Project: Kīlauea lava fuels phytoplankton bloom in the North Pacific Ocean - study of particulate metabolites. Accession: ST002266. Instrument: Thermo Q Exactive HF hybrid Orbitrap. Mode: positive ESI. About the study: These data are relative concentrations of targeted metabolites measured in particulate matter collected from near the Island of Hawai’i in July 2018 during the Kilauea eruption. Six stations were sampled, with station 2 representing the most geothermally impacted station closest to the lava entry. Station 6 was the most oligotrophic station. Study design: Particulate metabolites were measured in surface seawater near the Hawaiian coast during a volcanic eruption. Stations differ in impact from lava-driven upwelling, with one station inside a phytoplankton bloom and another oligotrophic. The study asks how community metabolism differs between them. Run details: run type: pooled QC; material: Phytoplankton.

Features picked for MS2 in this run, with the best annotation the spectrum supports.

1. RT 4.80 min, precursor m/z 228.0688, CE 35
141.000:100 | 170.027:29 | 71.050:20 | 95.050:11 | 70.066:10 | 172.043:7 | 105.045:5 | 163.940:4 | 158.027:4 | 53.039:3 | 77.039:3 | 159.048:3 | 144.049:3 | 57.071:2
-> C10H14NO3S+; most likely C10H13NO3S as [M+H]+. No structure assigned.
Assigned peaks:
- 70.066: C4H8N+
- 71.050: C4H7O+
- 95.050: C6H7O+
- 141.000: C6H5O2S+ loss of C4H9NO
- 170.027: C7H8NO2S+ loss of C3H6O
- 172.043: C7H10NO2S+ loss of C3H4O
Possible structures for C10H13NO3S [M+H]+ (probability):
- 17% N-(3-oxobutyl)benzenesulfonamide, CC(=O)CCNS(=O)(=O)c1ccccc1
- 83% other

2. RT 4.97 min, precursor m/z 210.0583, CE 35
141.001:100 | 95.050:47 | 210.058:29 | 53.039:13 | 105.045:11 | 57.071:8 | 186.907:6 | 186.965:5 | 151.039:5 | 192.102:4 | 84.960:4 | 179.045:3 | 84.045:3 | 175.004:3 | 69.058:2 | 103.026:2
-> The ion is C10H12NO2S+. Likely class: Benzene and substituted derivatives.
Assigned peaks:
- 53.039: C4H5+
- 57.071: C4H9+
- 95.050: C6H7O+
- 141.001: C6H5O2S+ loss of C4H7N
- 210.058: C10H12NO2S+ (precursor)

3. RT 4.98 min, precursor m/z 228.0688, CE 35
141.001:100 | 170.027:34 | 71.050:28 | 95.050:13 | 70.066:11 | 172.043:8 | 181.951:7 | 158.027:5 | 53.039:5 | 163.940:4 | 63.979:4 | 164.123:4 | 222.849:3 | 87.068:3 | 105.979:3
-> C10H14NO3S+; most likely C10H13NO3S as [M+H]+. No structure assigned.
Assigned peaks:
- 53.039: C4H5+
- 70.066: C4H8N+
- 71.050: C4H7O+
- 95.050: C6H7O+
- 141.001: C6H5O2S+ loss of C4H9NO
- 158.027: C6H8NO2S+ loss of C4H6O
- 170.027: C7H8NO2S+ loss of C3H6O
- 172.043: C7H10NO2S+ loss of C3H4O
Possible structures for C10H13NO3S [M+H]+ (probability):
- 17% N-(3-oxobutyl)benzenesulfonamide, CC(=O)CCNS(=O)(=O)c1ccccc1
- 83% other

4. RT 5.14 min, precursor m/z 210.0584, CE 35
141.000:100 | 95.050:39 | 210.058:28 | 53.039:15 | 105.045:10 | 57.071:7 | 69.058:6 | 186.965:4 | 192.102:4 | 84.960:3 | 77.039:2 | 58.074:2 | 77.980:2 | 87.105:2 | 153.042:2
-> The ion is C10H12NO2S+.
Assigned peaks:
- 53.039: C4H5+
- 57.071: C4H9+
- 95.050: C6H7O+
- 141.000: C6H5O2S+ loss of C4H7N
- 210.058: C10H12NO2S+ (precursor)

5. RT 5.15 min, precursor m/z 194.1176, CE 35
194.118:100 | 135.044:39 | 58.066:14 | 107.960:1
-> The ion is C11H16NO2+.
Assigned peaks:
- 58.066: C3H8N+
- 135.044: C8H7O2+ loss of C3H9N
- 194.118: C11H16NO2+ (precursor)
Possible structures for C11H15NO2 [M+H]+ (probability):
- 12% 1,3-Benzodioxolylbutanamine, CCC(N)Cc1ccc2c(c1)OCO2
- 5% 3-[[ethyl(methyl)amino]methyl]benzoic acid, CCN(C)Cc1cccc(C(=O)O)c1
- 83% other

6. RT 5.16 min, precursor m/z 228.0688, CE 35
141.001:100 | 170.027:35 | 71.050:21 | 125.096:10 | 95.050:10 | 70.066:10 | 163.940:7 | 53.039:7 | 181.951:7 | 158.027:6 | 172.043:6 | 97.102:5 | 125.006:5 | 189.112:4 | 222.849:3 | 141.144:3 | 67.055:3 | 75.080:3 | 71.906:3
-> C10H14NO3S+; most likely C10H13NO3S as [M+H]+. No structure assigned.
Assigned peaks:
- 53.039: C4H5+
- 70.066: C4H8N+
- 71.050: C4H7O+
- 95.050: C6H7O+
- 97.102: C7H13+
- 125.006: C6H5OS+
- 125.096: C8H13O+
- 141.001: C6H5O2S+ loss of C4H9NO
- 158.027: C6H8NO2S+ loss of C4H6O
- 170.027: C7H8NO2S+ loss of C3H6O
- 172.043: C7H10NO2S+ loss of C3H4O
Possible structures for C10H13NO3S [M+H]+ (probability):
- 17% N-(3-oxobutyl)benzenesulfonamide, CC(=O)CCNS(=O)(=O)c1ccccc1
- 83% other

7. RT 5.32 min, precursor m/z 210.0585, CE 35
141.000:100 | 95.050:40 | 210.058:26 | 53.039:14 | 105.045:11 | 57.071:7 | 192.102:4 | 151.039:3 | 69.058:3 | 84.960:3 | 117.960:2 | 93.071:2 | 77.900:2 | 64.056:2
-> The ion is C10H12NO2S+.
Assigned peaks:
- 53.039: C4H5+
- 57.071: C4H9+
- 95.050: C6H7O+
- 141.000: C6H5O2S+ loss of C4H7N
- 210.058: C10H12NO2S+ (precursor)

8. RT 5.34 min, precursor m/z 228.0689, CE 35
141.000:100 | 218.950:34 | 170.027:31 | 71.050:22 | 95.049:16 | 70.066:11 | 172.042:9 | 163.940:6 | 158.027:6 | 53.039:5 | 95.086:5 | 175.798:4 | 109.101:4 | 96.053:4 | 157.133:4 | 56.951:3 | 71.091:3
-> C10H14NO3S+; most likely C10H13NO3S as [M+H]+. No structure assigned. Likely class: Benzene and substituted derivatives.
Assigned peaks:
- 53.039: C4H5+
- 70.066: C4H8N+
- 71.050: C4H7O+
- 95.049: C6H7O+
- 95.086: C7H11+
- 141.000: C6H5O2S+ loss of C4H9NO
- 158.027: C6H8NO2S+ loss of C4H6O
- 170.027: C7H8NO2S+ loss of C3H6O
- 172.042: C7H10NO2S+ loss of C3H4O
Possible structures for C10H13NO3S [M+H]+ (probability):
- 16% N-(3-oxobutyl)benzenesulfonamide, CC(=O)CCNS(=O)(=O)c1ccccc1
- 84% other

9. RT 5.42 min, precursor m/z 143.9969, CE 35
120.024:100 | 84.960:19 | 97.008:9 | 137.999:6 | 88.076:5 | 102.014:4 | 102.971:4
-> No confident match or formula.

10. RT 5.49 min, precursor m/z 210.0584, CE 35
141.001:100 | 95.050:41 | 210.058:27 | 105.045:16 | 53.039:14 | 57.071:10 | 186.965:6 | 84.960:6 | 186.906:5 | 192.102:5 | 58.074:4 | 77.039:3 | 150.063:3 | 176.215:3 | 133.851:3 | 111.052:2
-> The ion is C10H12NO2S+.
Assigned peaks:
- 53.039: C4H5+
- 57.071: C4H9+
- 95.050: C6H7O+
- 141.001: C6H5O2S+ loss of C4H7N
- 210.058: C10H12NO2S+ (precursor)

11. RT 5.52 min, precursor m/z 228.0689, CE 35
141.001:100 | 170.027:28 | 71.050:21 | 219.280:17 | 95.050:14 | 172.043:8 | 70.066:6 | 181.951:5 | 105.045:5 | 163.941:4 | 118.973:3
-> C10H14NO3S+; most likely C10H13NO3S as [M+H]+. No structure assigned. Likely class: Benzene and substituted derivatives.
Assigned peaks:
- 70.066: C4H8N+
- 71.050: C4H7O+
- 95.050: C6H7O+
- 141.001: C6H5O2S+ loss of C4H9NO
- 170.027: C7H8NO2S+ loss of C3H6O
- 172.043: C7H10NO2S+ loss of C3H4O
Possible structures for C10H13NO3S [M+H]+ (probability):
- 17% N-(3-oxobutyl)benzenesulfonamide, CC(=O)CCNS(=O)(=O)c1ccccc1
- 83% other

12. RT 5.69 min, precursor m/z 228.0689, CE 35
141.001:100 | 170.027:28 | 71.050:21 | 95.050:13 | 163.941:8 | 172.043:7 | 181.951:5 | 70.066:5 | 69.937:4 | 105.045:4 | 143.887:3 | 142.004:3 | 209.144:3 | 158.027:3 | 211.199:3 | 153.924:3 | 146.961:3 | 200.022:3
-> C10H14NO3S+; most likely C10H13NO3S as [M+H]+. No structure assigned.
Assigned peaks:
- 70.066: C4H8N+
- 71.050: C4H7O+
- 95.050: C6H7O+
- 141.001: C6H5O2S+ loss of C4H9NO
- 170.027: C7H8NO2S+ loss of C3H6O
- 172.043: C7H10NO2S+ loss of C3H4O
Possible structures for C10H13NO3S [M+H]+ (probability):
- 17% N-(3-oxobutyl)benzenesulfonamide, CC(=O)CCNS(=O)(=O)c1ccccc1
- 83% other

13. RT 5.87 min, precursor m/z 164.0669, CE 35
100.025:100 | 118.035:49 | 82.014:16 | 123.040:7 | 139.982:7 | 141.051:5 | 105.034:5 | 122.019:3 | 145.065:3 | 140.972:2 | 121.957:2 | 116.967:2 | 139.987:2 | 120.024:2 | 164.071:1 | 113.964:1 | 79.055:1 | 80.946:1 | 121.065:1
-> No annotation.

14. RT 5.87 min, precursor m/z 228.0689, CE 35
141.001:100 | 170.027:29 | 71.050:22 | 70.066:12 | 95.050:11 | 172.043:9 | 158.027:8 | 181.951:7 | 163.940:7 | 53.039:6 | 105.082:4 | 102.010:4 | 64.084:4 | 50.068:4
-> C10H14NO3S+; most likely C10H13NO3S as [M+H]+. No structure assigned.
Assigned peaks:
- 53.039: C4H5+
- 70.066: C4H8N+
- 71.050: C4H7O+
- 95.050: C6H7O+
- 141.001: C6H5O2S+ loss of C4H9NO
- 158.027: C6H8NO2S+ loss of C4H6O
- 170.027: C7H8NO2S+ loss of C3H6O
- 172.043: C7H10NO2S+ loss of C3H4O
Possible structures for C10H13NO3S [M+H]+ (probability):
- 17% N-(3-oxobutyl)benzenesulfonamide, CC(=O)CCNS(=O)(=O)c1ccccc1
- 83% other

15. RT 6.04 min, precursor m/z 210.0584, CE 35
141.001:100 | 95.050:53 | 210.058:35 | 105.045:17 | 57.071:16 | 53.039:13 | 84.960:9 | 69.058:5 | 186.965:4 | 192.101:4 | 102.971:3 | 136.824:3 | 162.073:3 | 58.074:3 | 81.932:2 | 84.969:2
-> The ion is C10H12NO2S+.
Assigned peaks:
- 53.039: C4H5+
- 57.071: C4H9+
- 95.050: C6H7O+
- 141.001: C6H5O2S+ loss of C4H7N
- 210.058: C10H12NO2S+ (precursor)

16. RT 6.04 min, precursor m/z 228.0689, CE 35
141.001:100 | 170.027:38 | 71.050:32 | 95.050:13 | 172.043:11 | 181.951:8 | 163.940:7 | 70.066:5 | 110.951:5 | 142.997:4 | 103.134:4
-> C10H14NO3S+; most likely C10H13NO3S as [M+H]+. No structure assigned. Likely class: Benzene and substituted derivatives.
Assigned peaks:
- 70.066: C4H8N+
- 71.050: C4H7O+
- 95.050: C6H7O+
- 141.001: C6H5O2S+ loss of C4H9NO
- 170.027: C7H8NO2S+ loss of C3H6O
- 172.043: C7H10NO2S+ loss of C3H4O
Possible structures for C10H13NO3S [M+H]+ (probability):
- 17% N-(3-oxobutyl)benzenesulfonamide, CC(=O)CCNS(=O)(=O)c1ccccc1
- 83% other

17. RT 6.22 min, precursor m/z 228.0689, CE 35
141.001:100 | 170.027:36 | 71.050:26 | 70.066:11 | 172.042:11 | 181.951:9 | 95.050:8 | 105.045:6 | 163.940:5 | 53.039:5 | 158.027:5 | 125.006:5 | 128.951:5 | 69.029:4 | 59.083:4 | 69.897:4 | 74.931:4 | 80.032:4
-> C10H14NO3S+; most likely C10H13NO3S as [M+H]+. No structure assigned.
Assigned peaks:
- 53.039: C4H5+
- 70.066: C4H8N+
- 71.050: C4H7O+
- 95.050: C6H7O+
- 125.006: C6H5OS+
- 141.001: C6H5O2S+ loss of C4H9NO
- 158.027: C6H8NO2S+ loss of C4H6O
- 170.027: C7H8NO2S+ loss of C3H6O
- 172.042: C7H10NO2S+ loss of C3H4O
Possible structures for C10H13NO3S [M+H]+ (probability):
- 17% N-(3-oxobutyl)benzenesulfonamide, CC(=O)CCNS(=O)(=O)c1ccccc1
- 83% other

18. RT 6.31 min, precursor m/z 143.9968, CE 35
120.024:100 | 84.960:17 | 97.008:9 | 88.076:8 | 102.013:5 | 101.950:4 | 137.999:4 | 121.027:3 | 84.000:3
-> Unassigned.

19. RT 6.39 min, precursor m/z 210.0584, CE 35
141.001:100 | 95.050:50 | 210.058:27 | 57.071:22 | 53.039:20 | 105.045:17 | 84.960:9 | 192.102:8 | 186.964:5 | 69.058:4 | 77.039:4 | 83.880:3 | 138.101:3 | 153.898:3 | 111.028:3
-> Best ion formula, uncertain: C10H12NO2S+.
Assigned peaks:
- 53.039: C4H5+
- 57.071: C4H9+
- 77.039: C6H5+
- 95.050: C6H7O+
- 141.001: C6H5O2S+ loss of C4H7N
- 210.058: C10H12NO2S+ (precursor)

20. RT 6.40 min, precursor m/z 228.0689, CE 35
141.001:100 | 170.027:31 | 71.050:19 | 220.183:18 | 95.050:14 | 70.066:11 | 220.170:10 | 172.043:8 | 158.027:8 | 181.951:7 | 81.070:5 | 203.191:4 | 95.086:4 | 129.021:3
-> C10H14NO3S+; most likely C10H13NO3S as [M+H]+. No structure assigned.
Assigned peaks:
- 70.066: C4H8N+
- 71.050: C4H7O+
- 81.070: C6H9+
- 95.050: C6H7O+
- 141.001: C6H5O2S+ loss of C4H9NO
- 158.027: C6H8NO2S+ loss of C4H6O
- 170.027: C7H8NO2S+ loss of C3H6O
- 172.043: C7H10NO2S+ loss of C3H4O
Possible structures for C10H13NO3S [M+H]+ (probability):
- 16% N-(3-oxobutyl)benzenesulfonamide, CC(=O)CCNS(=O)(=O)c1ccccc1
- 84% other

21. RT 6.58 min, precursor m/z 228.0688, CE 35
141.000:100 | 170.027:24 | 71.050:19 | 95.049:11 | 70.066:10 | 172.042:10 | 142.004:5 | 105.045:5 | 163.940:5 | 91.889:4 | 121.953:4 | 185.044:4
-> C10H14NO3S+; most likely C10H13NO3S as [M+H]+. No structure assigned. Likely class: Benzene and substituted derivatives.
Assigned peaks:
- 70.066: C4H8N+
- 71.050: C4H7O+
- 95.049: C6H7O+
- 141.000: C6H5O2S+ loss of C4H9NO
- 170.027: C7H8NO2S+ loss of C3H6O
- 172.042: C7H10NO2S+ loss of C3H4O
Possible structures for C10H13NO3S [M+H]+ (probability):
- 17% N-(3-oxobutyl)benzenesulfonamide, CC(=O)CCNS(=O)(=O)c1ccccc1
- 83% other

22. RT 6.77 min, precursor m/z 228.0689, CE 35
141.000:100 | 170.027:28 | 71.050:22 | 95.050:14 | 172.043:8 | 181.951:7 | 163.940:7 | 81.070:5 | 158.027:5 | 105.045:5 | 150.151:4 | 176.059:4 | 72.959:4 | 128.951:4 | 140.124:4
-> C10H14NO3S+; most likely C10H13NO3S as [M+H]+. No structure assigned.
Assigned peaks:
- 71.050: C4H7O+
- 81.070: C6H9+
- 95.050: C6H7O+
- 141.000: C6H5O2S+ loss of C4H9NO
- 158.027: C6H8NO2S+ loss of C4H6O
- 170.027: C7H8NO2S+ loss of C3H6O
- 172.043: C7H10NO2S+ loss of C3H4O
Possible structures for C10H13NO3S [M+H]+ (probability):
- 17% N-(3-oxobutyl)benzenesulfonamide, CC(=O)CCNS(=O)(=O)c1ccccc1
- 83% other

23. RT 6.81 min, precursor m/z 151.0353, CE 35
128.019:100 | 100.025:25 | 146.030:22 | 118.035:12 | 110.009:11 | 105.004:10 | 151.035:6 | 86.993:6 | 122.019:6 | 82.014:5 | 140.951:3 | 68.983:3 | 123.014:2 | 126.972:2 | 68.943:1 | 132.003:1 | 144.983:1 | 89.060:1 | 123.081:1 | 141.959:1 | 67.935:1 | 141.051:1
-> Not annotated.

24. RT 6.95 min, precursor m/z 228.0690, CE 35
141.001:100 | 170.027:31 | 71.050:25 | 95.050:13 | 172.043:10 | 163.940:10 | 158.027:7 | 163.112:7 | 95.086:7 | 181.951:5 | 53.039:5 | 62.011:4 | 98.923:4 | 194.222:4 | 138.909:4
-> C10H14NO3S+; most likely C10H13NO3S as [M+H]+. No structure assigned.
Assigned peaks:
- 53.039: C4H5+
- 71.050: C4H7O+
- 95.050: C6H7O+
- 95.086: C7H11+
- 141.001: C6H5O2S+ loss of C4H9NO
- 158.027: C6H8NO2S+ loss of C4H6O
- 170.027: C7H8NO2S+ loss of C3H6O
- 172.043: C7H10NO2S+ loss of C3H4O
Possible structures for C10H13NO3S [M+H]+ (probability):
- 16% N-(3-oxobutyl)benzenesulfonamide, CC(=O)CCNS(=O)(=O)c1ccccc1
- 84% other

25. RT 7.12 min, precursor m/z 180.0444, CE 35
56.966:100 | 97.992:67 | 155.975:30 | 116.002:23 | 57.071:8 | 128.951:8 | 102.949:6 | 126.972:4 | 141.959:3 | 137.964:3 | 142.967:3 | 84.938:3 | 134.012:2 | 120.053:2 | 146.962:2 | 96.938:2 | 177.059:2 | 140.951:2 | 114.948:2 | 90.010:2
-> No confident match or formula.
